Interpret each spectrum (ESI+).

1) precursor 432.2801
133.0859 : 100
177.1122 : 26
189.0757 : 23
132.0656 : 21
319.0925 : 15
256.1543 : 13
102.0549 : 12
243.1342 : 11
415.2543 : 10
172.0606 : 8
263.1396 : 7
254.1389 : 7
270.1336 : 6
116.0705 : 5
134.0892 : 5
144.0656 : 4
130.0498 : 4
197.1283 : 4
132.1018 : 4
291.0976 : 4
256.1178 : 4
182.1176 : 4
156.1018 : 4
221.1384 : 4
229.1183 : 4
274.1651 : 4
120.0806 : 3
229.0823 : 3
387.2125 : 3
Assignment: The ion is C18H42NO10+. Retention time: 2.4 min.
Peak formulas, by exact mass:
- m/z 133.0859 C6H13O3+
- m/z 172.0606 C7H10NO4+
- m/z 177.1122 C8H17O4+
- m/z 189.0757 C8H13O5+
- m/z 415.2543 C18H39O10+ loss of NH3

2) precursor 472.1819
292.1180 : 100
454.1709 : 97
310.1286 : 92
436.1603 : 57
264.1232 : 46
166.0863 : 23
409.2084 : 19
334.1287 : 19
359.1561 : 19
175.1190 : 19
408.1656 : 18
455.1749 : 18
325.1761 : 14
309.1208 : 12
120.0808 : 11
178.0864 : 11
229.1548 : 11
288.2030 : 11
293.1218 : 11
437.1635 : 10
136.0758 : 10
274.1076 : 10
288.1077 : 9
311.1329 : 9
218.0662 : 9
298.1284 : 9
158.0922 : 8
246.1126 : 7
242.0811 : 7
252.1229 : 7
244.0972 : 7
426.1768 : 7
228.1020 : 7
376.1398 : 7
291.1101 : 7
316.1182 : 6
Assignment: The ion is C21H30NO11+. Retention time: 2.4 min.
Peak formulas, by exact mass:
- m/z 136.0758 C8H10NO+
- m/z 166.0863 C9H12NO2+
- m/z 178.0864 C10H12NO2+
- m/z 218.0662 C8H12NO6+
- m/z 228.1020 C14H14NO2+
- m/z 242.0811 C14H12NO3+
- m/z 244.0972 C14H14NO3+
- m/z 246.1126 C14H16NO3+
- m/z 252.1229 C13H18NO4+
- m/z 264.1232 C14H18NO4+
- m/z 274.1076 C15H16NO4+ loss of C6H14O7
- m/z 288.1077 C12H18NO7+ loss of C9H12O4
- m/z 292.1180 C15H18NO5+ loss of C6H12O6
- m/z 298.1284 C14H20NO6+ loss of C7H10O5
- m/z 309.1208 C15H19NO6+•
- m/z 310.1286 C15H20NO6+ loss of C6H10O5
- m/z 334.1287 C17H20NO6+ loss of C4H10O5
- m/z 376.1398 C19H22NO7+ loss of C2H8O4
- m/z 408.1656 C20H26NO8+ loss of CH2O2 + H2O
- m/z 426.1768 C20H28NO9+ loss of CH2O2
- m/z 436.1603 C21H26NO9+ loss of 2 H2O
- m/z 454.1709 C21H28NO10+ loss of H2O

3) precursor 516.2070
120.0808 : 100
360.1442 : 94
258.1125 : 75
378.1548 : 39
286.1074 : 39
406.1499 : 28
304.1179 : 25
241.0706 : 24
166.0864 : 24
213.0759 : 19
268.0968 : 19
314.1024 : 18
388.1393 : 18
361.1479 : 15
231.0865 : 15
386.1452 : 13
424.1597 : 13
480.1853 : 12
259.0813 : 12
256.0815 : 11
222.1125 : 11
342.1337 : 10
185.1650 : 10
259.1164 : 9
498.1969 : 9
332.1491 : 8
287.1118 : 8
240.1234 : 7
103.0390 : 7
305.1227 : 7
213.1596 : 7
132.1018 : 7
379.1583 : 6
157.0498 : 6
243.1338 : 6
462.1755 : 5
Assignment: Ion C23H34NO12+, likely [M+H]+ of C23H33NO12; structure open. Likely class: Carboxylic acids and derivatives. Retention time: 2.7 min.
Peak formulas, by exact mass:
- m/z 103.0390 C4H7O3+
- m/z 132.1018 C6H14NO2+
- m/z 157.0498 C7H9O4+
- m/z 166.0864 C9H12NO2+
- m/z 213.0759 C10H13O5+
- m/z 222.1125 C12H16NO3+
- m/z 231.0865 C10H15O6+
- m/z 240.1234 C12H18NO4+
- m/z 241.0706 C11H13O6+
- m/z 256.0815 C11H14NO6+
- m/z 258.1125 C15H16NO3+
- m/z 259.0813 C11H15O7+
- m/z 268.0968 C16H14NO3+
- m/z 304.1179 C16H18NO5+
- m/z 332.1491 C18H22NO5+ loss of C5H12O7
- m/z 378.1548 C19H24NO7+ loss of C4H10O5
- m/z 386.1452 C17H24NO9+ loss of C6H10O3
- m/z 388.1393 C20H22NO7+ loss of C3H12O5
- m/z 406.1499 C20H24NO8+ loss of C3H10O4
- m/z 424.1597 C20H26NO9+ loss of C3H8O3
- m/z 462.1755 C23H28NO9+ loss of 3 H2O
- m/z 480.1853 C23H30NO10+ loss of 2 H2O
- m/z 498.1969 C23H32NO11+ loss of H2O

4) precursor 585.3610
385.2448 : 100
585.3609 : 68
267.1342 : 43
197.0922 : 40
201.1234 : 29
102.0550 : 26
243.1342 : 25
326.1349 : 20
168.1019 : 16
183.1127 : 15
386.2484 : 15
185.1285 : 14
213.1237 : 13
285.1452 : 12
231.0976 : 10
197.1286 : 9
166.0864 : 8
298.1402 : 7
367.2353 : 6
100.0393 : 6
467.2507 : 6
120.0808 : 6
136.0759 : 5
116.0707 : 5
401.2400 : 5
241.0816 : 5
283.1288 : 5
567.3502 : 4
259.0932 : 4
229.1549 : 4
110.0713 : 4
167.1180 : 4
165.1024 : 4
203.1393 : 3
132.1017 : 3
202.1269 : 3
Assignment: Ion C27H49N6O8+, likely [M+H]+ of C27H48N6O8; structure open. Retention time: 2.8 min.
Peak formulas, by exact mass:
- m/z 100.0393 C4H6NO2+
- m/z 102.0550 C4H8NO2+
- m/z 110.0713 C5H8N3+
- m/z 116.0707 C5H10NO2+
- m/z 136.0759 C8H10NO+
- m/z 166.0864 C9H12NO2+
- m/z 168.1019 C9H14NO2+
- m/z 183.1127 C9H15N2O2+
- m/z 185.1285 C9H17N2O2+
- m/z 197.0922 C9H13N2O3+
- m/z 197.1286 C10H17N2O2+
- m/z 201.1234 C9H17N2O3+
- m/z 213.1237 C10H17N2O3+
- m/z 229.1549 C11H21N2O3+
- m/z 231.0976 C9H15N2O5+
- m/z 241.0816 C10H13N2O5+
- m/z 243.1342 C11H19N2O4+
- m/z 267.1342 C13H19N2O4+
- m/z 283.1288 C13H19N2O5+
- m/z 298.1402 C13H20N3O5+
- m/z 326.1349 C14H20N3O6+
- m/z 367.2353 C18H31N4O4+
- m/z 385.2448 C18H33N4O5+
- m/z 401.2400 C18H33N4O6+ loss of C9H16N2O2
- m/z 467.2507 C22H35N4O7+ loss of C5H14N2O
- m/z 567.3502 C27H47N6O7+ loss of H2O
- m/z 585.3609 precursor

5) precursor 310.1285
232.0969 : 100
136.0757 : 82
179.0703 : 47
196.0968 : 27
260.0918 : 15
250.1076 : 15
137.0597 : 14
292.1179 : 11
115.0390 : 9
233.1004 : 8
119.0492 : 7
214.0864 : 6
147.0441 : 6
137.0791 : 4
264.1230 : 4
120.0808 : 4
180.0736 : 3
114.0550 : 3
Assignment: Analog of 3-hydroxypentanoyl tyrosine (CCC(O)CC(=O)NC(Cc1ccc(O)cc1)C(=O)O); mass difference +27.9949, +CO. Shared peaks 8, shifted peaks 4. So [M+H]+ of C15H19NO6. Treat the relationship as a lead only. Retention time: 2.8 min.
Peak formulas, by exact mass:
- m/z 115.0390 C5H7O3+ loss of C10H13NO3
- m/z 119.0492 C8H7O+ loss of C7H13NO5
- m/z 136.0757 C8H10NO+ loss of C7H10O5
- m/z 137.0597 C8H9O2+ loss of C7H11NO4
- m/z 147.0441 C9H7O2+ loss of C6H13NO4
- m/z 179.0703 C10H11O3+ loss of C5H9NO3
- m/z 196.0968 C10H14NO3+ loss of C5H6O3
- m/z 232.0969 C13H14NO3+ loss of C2H6O3
- m/z 250.1076 C13H16NO4+ loss of C2H4O2

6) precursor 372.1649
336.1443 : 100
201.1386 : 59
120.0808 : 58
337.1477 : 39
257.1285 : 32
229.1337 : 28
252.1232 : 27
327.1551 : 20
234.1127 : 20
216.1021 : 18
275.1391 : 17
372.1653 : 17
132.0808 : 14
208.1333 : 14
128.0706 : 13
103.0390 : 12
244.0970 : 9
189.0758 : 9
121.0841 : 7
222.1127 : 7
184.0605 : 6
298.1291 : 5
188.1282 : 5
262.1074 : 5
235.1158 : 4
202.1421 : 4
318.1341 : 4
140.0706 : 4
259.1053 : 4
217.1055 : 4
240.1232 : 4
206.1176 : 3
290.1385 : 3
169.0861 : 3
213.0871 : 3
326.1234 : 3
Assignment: Ion C17H26NO8+, likely [M+H]+ of C17H25NO8; structure open. Retention time: 2.9 min.
Peak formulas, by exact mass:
- m/z 103.0390 C4H7O3+
- m/z 128.0706 C6H10NO2+
- m/z 132.0808 C9H10N+
- m/z 140.0706 C7H10NO2+
- m/z 184.0605 C8H10NO4+ loss of C9H16O4
- m/z 188.1282 C9H18NO3+ loss of C8H8O5
- m/z 189.0758 C8H13O5+ loss of C9H13NO3
- m/z 208.1333 C12H18NO2+ loss of C5H8O6
- m/z 222.1127 C12H16NO3+ loss of C5H10O5
- m/z 234.1127 C13H16NO3+ loss of C4H10O5
- m/z 244.0970 C14H14NO3+ loss of C3H12O5
- m/z 252.1232 C13H18NO4+ loss of C4H8O4
- m/z 262.1074 C14H16NO4+ loss of C3H10O4
- m/z 298.1291 C14H20NO6+ loss of C3H6O2
- m/z 318.1341 C17H20NO5+ loss of 3 H2O
- m/z 336.1443 C17H22NO6+ loss of 2 H2O
- m/z 372.1653 precursor

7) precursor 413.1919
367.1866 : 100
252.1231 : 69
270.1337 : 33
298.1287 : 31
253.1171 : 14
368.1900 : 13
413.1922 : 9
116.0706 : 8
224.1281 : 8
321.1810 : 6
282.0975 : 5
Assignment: Ion C19H29N2O8+, likely [M+H]+ of C19H28N2O8; structure open. Likely class: Carboxylic acids and derivatives. Retention time: 3.0 min.
Peak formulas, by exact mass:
- m/z 116.0706 C5H10NO2+
- m/z 224.1281 C12H18NO3+ loss of C7H11NO5
- m/z 252.1231 C13H18NO4+ loss of C6H11NO4
- m/z 270.1337 C13H20NO5+ loss of C6H9NO3
- m/z 282.0975 C13H16NO6+ loss of C6H13NO2
- m/z 298.1287 C14H20NO6+ loss of C5H9NO2
- m/z 321.1810 C17H25N2O4+ loss of C2H4O4
- m/z 367.1866 C18H27N2O6+ loss of CH2O2
- m/z 413.1922 precursor

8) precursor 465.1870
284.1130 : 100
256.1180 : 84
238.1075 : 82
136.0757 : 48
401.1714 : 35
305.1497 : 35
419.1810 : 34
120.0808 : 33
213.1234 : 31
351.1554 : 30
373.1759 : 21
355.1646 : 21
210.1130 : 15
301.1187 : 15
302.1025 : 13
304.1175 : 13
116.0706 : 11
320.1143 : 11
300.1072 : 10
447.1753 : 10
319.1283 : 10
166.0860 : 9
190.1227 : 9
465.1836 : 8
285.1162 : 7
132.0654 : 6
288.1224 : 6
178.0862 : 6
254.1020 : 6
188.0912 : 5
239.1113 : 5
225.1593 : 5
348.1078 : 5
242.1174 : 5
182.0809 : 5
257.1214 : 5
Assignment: Ion C22H29N2O9+, likely [M+H]+ of C22H28N2O9; structure open. Retention time: 3.1 min.
Peak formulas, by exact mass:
- m/z 116.0706 C5H10NO2+
- m/z 132.0654 C5H10NO3+
- m/z 136.0757 C8H10NO+
- m/z 166.0860 C9H12NO2+
- m/z 178.0862 C10H12NO2+
- m/z 182.0809 C9H12NO3+
- m/z 188.0912 C8H14NO4+
- m/z 190.1227 C12H16NO+
- m/z 210.1130 C11H16NO3+
- m/z 213.1234 C10H17N2O3+
- m/z 225.1593 C12H21N2O2+
- m/z 238.1075 C12H16NO4+
- m/z 242.1174 C15H16NO2+
- m/z 254.1020 C12H16NO5+
- m/z 256.1180 C12H18NO5+
- m/z 284.1130 C13H18NO6+ loss of C9H11NO3
- m/z 288.1224 C16H18NO4+ loss of C6H11NO5
- m/z 300.1072 C13H18NO7+ loss of C9H11NO2
- m/z 301.1187 C16H17N2O4+ loss of C6H12O5
- m/z 302.1025 C16H16NO5+ loss of C6H13NO4
- m/z 304.1175 C16H18NO5+ loss of C6H11NO4
- m/z 305.1497 C16H21N2O4+ loss of C6H8O5
- m/z 319.1283 C16H19N2O5+ loss of C6H10O4
- m/z 320.1143 C16H18NO6+ loss of C6H11NO3
- m/z 348.1078 C17H18NO7+ loss of C5H11NO2
- m/z 351.1554 C17H23N2O6+ loss of C5H6O3
- m/z 355.1646 C20H23N2O4+ loss of C2H6O5
- m/z 373.1759 C20H25N2O5+ loss of C2H4O4
- m/z 401.1714 C21H25N2O6+ loss of CH2O2 + H2O
- m/z 419.1810 C21H27N2O7+ loss of CH2O2
- m/z 447.1753 C22H27N2O8+ loss of H2O
- m/z 465.1836 precursor

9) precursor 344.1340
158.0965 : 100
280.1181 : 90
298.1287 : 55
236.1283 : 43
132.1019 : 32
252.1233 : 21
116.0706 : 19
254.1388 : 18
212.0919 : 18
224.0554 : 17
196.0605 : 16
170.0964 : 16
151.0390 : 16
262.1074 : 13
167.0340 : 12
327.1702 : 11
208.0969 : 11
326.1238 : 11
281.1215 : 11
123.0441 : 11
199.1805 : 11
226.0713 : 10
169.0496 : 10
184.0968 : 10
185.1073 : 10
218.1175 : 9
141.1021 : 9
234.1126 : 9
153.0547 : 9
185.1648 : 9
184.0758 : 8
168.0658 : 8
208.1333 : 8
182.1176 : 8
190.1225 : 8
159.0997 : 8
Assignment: The ion is C15H22NO8+. Retention time: 3.1 min.
Peak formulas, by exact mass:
- m/z 116.0706 C5H10NO2+
- m/z 123.0441 C7H7O2+
- m/z 132.1019 C6H14NO2+
- m/z 151.0390 C8H7O3+ loss of C7H15NO5
- m/z 153.0547 C8H9O3+ loss of C7H13NO5
- m/z 158.0965 C11H12N+ loss of C4H10O8
- m/z 167.0340 C8H7O4+ loss of C7H15NO4
- m/z 168.0658 C8H10NO3+ loss of C7H12O5
- m/z 169.0496 C8H9O4+ loss of C7H13NO4
- m/z 170.0964 C12H12N+ loss of C3H10O8
- m/z 182.1176 C10H16NO2+ loss of C5H6O6
- m/z 184.0758 C12H10NO+ loss of C3H12O7
- m/z 184.0968 C9H14NO3+ loss of C6H8O5
- m/z 190.1225 C12H16NO+ loss of C3H6O7
- m/z 196.0605 C9H10NO4+ loss of C6H12O4
- m/z 208.0969 C11H14NO3+ loss of C4H8O5
- m/z 208.1333 C12H18NO2+ loss of C3H4O6
- m/z 212.0919 C10H14NO4+ loss of C5H8O4
- m/z 218.1175 C13H16NO2+ loss of C2H6O6
- m/z 224.0554 C10H10NO5+ loss of C5H12O3
- m/z 226.0713 C10H12NO5+ loss of C5H10O3
- m/z 234.1126 C13H16NO3+ loss of C2H6O5
- m/z 236.1283 C13H18NO3+ loss of C2H4O5
- m/z 252.1233 C13H18NO4+ loss of C2H4O4
- m/z 254.1388 C13H20NO4+ loss of C2H2O4
- m/z 262.1074 C14H16NO4+ loss of CH6O4
- m/z 280.1181 C14H18NO5+ loss of CH2O2 + H2O
- m/z 298.1287 C14H20NO6+ loss of CH2O2
- m/z 326.1238 C15H20NO7+ loss of H2O

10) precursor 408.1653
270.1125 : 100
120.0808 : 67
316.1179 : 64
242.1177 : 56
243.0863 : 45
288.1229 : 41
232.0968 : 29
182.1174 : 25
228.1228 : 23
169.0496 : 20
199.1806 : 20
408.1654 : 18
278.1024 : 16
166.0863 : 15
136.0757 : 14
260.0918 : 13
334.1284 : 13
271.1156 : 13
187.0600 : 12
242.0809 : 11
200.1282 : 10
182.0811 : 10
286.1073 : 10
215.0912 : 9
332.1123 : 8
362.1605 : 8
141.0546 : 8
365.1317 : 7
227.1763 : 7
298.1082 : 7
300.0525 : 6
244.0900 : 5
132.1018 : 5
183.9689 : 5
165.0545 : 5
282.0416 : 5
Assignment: The ion is C20H26NO8+. Retention time: 3.3 min.
Peak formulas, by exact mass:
- m/z 132.1018 C6H14NO2+
- m/z 136.0757 C8H10NO+
- m/z 141.0546 C7H9O3+
- m/z 165.0545 C9H9O3+
- m/z 166.0863 C9H12NO2+
- m/z 169.0496 C8H9O4+
- m/z 182.0811 C9H12NO3+
- m/z 182.1174 C10H16NO2+
- m/z 187.0600 C8H11O5+
- m/z 200.1282 C10H18NO3+
- m/z 215.0912 C10H15O5+ loss of C10H11NO3
- m/z 228.1228 C11H18NO4+ loss of C9H8O4
- m/z 232.0968 C13H14NO3+ loss of C7H12O5
- m/z 242.0809 C14H12NO3+ loss of C6H14O5
- m/z 242.1177 C15H16NO2+ loss of C5H10O6
- m/z 243.0863 C11H15O6+ loss of C9H11NO2
- m/z 260.0918 C14H14NO4+ loss of C6H12O4
- m/z 270.1125 C16H16NO3+ loss of C4H10O5
- m/z 278.1024 C14H16NO5+ loss of C6H10O3
- m/z 286.1073 C16H16NO4+ loss of C4H10O4
- m/z 288.1229 C16H18NO4+ loss of C4H8O4
- m/z 298.1082 C17H16NO4+ loss of C3H10O4
- m/z 316.1179 C17H18NO5+ loss of C3H8O3
- m/z 332.1123 C17H18NO6+ loss of C3H8O2
- m/z 334.1284 C17H20NO6+ loss of C3H6O2
- m/z 362.1605 C19H24NO6+ loss of CH2O2
- m/z 408.1654 precursor

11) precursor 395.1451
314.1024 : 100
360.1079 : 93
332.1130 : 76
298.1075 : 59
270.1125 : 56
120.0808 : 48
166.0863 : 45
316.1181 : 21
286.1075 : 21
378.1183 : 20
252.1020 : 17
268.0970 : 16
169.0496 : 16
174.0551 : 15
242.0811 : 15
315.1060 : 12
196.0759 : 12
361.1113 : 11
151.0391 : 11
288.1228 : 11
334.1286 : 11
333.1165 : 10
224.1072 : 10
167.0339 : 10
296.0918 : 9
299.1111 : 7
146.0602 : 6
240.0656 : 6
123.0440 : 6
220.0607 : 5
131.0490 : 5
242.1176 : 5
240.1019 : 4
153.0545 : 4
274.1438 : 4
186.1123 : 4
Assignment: Ion C18H23N2O8+, likely [M+NH4]+ of C18H19NO8; structure open. Likely class: Carboxylic acids and derivatives. Retention time: 3.3 min.
Peak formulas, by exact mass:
- m/z 123.0440 C7H7O2+
- m/z 131.0490 C9H7O+
- m/z 146.0602 C9H8NO+
- m/z 151.0391 C8H7O3+
- m/z 153.0545 C8H9O3+
- m/z 166.0863 C9H12NO2+
- m/z 167.0339 C8H7O4+
- m/z 169.0496 C8H9O4+
- m/z 174.0551 C10H8NO2+
- m/z 186.1123 C9H16NO3+
- m/z 196.0759 C13H10NO+ loss of C5H13NO7
- m/z 220.0607 C11H10NO4+ loss of C7H13NO4
- m/z 224.1072 C15H14NO+ loss of C3H9NO7
- m/z 240.1019 C15H14NO2+ loss of C3H9NO6
- m/z 242.0811 C14H12NO3+ loss of C4H11NO5
- m/z 242.1176 C15H16NO2+ loss of C3H7NO6
- m/z 252.1020 C16H14NO2+ loss of C2H9NO6
- m/z 268.0970 C16H14NO3+ loss of C2H9NO5
- m/z 270.1125 C16H16NO3+ loss of C2H7NO5
- m/z 274.1438 C16H20NO3+ loss of C2H3NO5
- m/z 286.1075 C16H16NO4+ loss of C2H7NO4
- m/z 288.1228 C16H18NO4+ loss of C2H5NO4
- m/z 296.0918 C17H14NO4+ loss of CH9NO4
- m/z 298.1075 C17H16NO4+ loss of CH7NO4
- m/z 314.1024 C17H16NO5+ loss of CH7NO3
- m/z 316.1181 C17H18NO5+ loss of CH5NO3
- m/z 332.1130 C17H18NO6+ loss of CH5NO2
- m/z 334.1286 C17H20NO6+ loss of CH3NO2
- m/z 360.1079 C18H18NO7+ loss of H2O + NH3
- m/z 378.1183 C18H20NO8+ loss of NH3

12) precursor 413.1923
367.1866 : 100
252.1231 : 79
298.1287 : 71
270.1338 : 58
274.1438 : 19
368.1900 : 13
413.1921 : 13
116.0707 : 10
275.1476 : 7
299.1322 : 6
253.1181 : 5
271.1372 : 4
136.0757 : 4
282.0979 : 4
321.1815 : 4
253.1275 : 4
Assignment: Ion C19H29N2O8+, likely [M+H]+ of C19H28N2O8; structure open. Retention time: 3.5 min.
Peak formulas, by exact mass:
- m/z 116.0707 C5H10NO2+
- m/z 136.0757 C8H10NO+
- m/z 252.1231 C13H18NO4+ loss of C6H11NO4
- m/z 253.1181 C12H17N2O4+ loss of C7H12O4
- m/z 270.1338 C13H20NO5+ loss of C6H9NO3
- m/z 274.1438 C16H20NO3+ loss of C3H9NO5
- m/z 298.1287 C14H20NO6+ loss of C5H9NO2
- m/z 367.1866 C18H27N2O6+ loss of CH2O2
- m/z 413.1921 precursor

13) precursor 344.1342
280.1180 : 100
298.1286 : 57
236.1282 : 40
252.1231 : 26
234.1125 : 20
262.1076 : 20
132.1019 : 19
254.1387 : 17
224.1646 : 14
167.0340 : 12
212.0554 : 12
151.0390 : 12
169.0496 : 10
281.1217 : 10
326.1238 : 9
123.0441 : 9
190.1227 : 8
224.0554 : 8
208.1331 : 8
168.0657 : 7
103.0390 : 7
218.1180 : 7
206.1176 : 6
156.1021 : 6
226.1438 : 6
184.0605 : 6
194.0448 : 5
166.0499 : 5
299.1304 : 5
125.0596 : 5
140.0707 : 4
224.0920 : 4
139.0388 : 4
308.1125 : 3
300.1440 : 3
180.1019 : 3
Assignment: The ion is C15H22NO8+. Retention time: 3.8 min.
Peak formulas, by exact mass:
- m/z 103.0390 C4H7O3+
- m/z 123.0441 C7H7O2+
- m/z 125.0596 C7H9O2+
- m/z 132.1019 C6H14NO2+
- m/z 140.0707 C7H10NO2+
- m/z 151.0390 C8H7O3+ loss of C7H15NO5
- m/z 156.1021 C8H14NO2+ loss of C7H8O6
- m/z 166.0499 C8H8NO3+ loss of C7H14O5
- m/z 167.0340 C8H7O4+ loss of C7H15NO4
- m/z 168.0657 C8H10NO3+ loss of C7H12O5
- m/z 169.0496 C8H9O4+ loss of C7H13NO4
- m/z 184.0605 C8H10NO4+ loss of C7H12O4
- m/z 190.1227 C12H16NO+ loss of C3H6O7
- m/z 194.0448 C9H8NO4+ loss of C6H14O4
- m/z 206.1176 C12H16NO2+ loss of C3H6O6
- m/z 208.1331 C12H18NO2+ loss of C3H4O6
- m/z 212.0554 C9H10NO5+ loss of C6H12O3
- m/z 218.1180 C13H16NO2+ loss of C2H6O6
- m/z 224.0554 C10H10NO5+ loss of C5H12O3
- m/z 226.1438 C12H20NO3+ loss of C3H2O5
- m/z 234.1125 C13H16NO3+ loss of C2H6O5
- m/z 236.1282 C13H18NO3+ loss of C2H4O5
- m/z 252.1231 C13H18NO4+ loss of C2H4O4
- m/z 254.1387 C13H20NO4+ loss of C2H2O4
- m/z 262.1076 C14H16NO4+ loss of CH6O4
- m/z 280.1180 C14H18NO5+ loss of CH2O2 + H2O
- m/z 298.1286 C14H20NO6+ loss of CH2O2
- m/z 326.1238 C15H20NO7+ loss of H2O

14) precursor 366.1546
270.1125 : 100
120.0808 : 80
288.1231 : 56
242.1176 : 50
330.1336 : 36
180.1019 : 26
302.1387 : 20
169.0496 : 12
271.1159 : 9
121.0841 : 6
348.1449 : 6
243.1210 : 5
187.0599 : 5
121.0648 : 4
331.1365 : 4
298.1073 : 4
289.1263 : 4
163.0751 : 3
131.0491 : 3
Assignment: Ion C18H24NO7+, likely [M+H]+ of C18H23NO7; structure open. Retention time: 3.9 min.
Peak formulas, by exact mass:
- m/z 121.0648 C8H9O+
- m/z 169.0496 C8H9O4+ loss of C10H15NO3
- m/z 180.1019 C10H14NO2+ loss of C8H10O5
- m/z 187.0599 C8H11O5+ loss of C10H13NO2
- m/z 242.1176 C15H16NO2+ loss of C3H8O5
- m/z 270.1125 C16H16NO3+ loss of C2H8O4
- m/z 288.1231 C16H18NO4+ loss of C2H6O3
- m/z 302.1387 C17H20NO4+ loss of CH2O2 + H2O
- m/z 330.1336 C18H20NO5+ loss of 2 H2O
- m/z 348.1449 C18H22NO6+ loss of H2O

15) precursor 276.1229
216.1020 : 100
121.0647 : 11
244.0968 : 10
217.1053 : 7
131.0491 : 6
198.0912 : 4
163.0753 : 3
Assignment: The ion is C15H18NO4+. Likely class: Carboxylic acids and derivatives. Retention time: 3.9 min.
Peak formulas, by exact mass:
- m/z 121.0647 C8H9O+ loss of C7H9NO3
- m/z 131.0491 C9H7O+ loss of C6H11NO3
- m/z 198.0912 C13H12NO+ loss of C2H6O3
- m/z 216.1020 C13H14NO2+ loss of C2H4O2
- m/z 244.0968 C14H14NO3+ loss of CH4O

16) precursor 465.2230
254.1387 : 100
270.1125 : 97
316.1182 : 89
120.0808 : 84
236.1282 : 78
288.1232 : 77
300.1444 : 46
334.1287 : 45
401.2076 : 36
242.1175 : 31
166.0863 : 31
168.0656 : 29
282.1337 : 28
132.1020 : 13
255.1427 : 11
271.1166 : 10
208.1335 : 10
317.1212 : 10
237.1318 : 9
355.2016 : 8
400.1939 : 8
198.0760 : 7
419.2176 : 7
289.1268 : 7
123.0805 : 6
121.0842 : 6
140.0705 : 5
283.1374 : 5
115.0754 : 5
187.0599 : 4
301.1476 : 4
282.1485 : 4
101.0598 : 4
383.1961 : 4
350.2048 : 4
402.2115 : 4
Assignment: Ion C23H33N2O8+, likely [M+H]+ of C23H32N2O8; structure open. Retention time: 4.0 min.
Peak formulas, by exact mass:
- m/z 115.0754 C6H11O2+
- m/z 123.0805 C8H11O+
- m/z 132.1020 C6H14NO2+
- m/z 140.0705 C7H10NO2+
- m/z 166.0863 C9H12NO2+
- m/z 168.0656 C8H10NO3+
- m/z 187.0599 C8H11O5+
- m/z 198.0760 C9H12NO4+
- m/z 208.1335 C12H18NO2+
- m/z 236.1282 C13H18NO3+
- m/z 242.1175 C15H16NO2+
- m/z 254.1387 C13H20NO4+
- m/z 270.1125 C16H16NO3+ loss of C7H17NO5
- m/z 282.1337 C14H20NO5+ loss of C9H13NO3
- m/z 288.1232 C16H18NO4+ loss of C7H15NO4
- m/z 300.1444 C14H22NO6+ loss of C9H11NO2
- m/z 316.1182 C17H18NO5+ loss of C6H15NO3
- m/z 334.1287 C17H20NO6+ loss of C6H13NO2
- m/z 355.2016 C21H27N2O3+ loss of C2H6O5
- m/z 401.2076 C22H29N2O5+ loss of CH2O2 + H2O
- m/z 419.2176 C22H31N2O6+ loss of CH2O2

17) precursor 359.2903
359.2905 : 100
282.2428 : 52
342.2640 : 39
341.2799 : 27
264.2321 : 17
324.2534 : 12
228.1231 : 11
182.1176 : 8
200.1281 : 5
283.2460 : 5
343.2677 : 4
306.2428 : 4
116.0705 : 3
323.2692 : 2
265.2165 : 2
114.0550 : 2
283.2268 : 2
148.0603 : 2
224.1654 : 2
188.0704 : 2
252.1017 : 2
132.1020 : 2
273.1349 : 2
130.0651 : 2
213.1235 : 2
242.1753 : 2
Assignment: Ion C19H39N2O4+, likely [M+H]+ of C19H38N2O4; structure open. Retention time: 4.0 min.
Peak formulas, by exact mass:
- m/z 114.0550 C5H8NO2+
- m/z 116.0705 C5H10NO2+
- m/z 182.1176 C10H16NO2+ loss of C9H23NO2
- m/z 200.1281 C10H18NO3+ loss of C9H21NO
- m/z 264.2321 C17H30NO+ loss of C2H9NO3
- m/z 265.2165 C17H29O2+ loss of C2H10N2O2
- m/z 282.2428 C17H32NO2+ loss of C2H7NO2
- m/z 283.2268 C17H31O3+ loss of C2H8N2O
- m/z 306.2428 C19H32NO2+ loss of 2 H2O + NH3
- m/z 323.2692 C19H35N2O2+ loss of 2 H2O
- m/z 324.2534 C19H34NO3+ loss of H2O + NH3
- m/z 341.2799 C19H37N2O3+ loss of H2O
- m/z 342.2640 C19H36NO4+ loss of NH3
- m/z 359.2905 precursor

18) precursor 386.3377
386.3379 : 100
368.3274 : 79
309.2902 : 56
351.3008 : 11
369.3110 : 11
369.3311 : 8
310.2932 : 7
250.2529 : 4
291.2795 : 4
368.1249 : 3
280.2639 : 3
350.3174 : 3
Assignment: Ion C21H44N3O3+, likely [M+H]+ of C21H43N3O3; structure open. Retention time: 4.0 min.
Peak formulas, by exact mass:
- m/z 250.2529 C17H32N+ loss of C4H12N2O3
- m/z 291.2795 C19H35N2+ loss of C2H9NO3
- m/z 309.2902 C19H37N2O+ loss of C2H7NO2
- m/z 351.3008 C21H39N2O2+ loss of H2O + NH3
- m/z 368.3274 C21H42N3O2+ loss of H2O
- m/z 369.3110 C21H41N2O3+ loss of NH3
- m/z 386.3379 precursor

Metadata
Source: Streptomyces sp. BK447
Acquired on: Q Exactive
Study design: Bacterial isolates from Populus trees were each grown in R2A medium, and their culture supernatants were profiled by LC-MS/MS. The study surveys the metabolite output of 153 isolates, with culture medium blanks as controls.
Medium: R2A
Method: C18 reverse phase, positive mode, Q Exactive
Extract: methanol-water (1:1)
Strain: Streptomyces sp. BK447
Material: culture supernatant
Study: Populus trees 153 microbial isolates
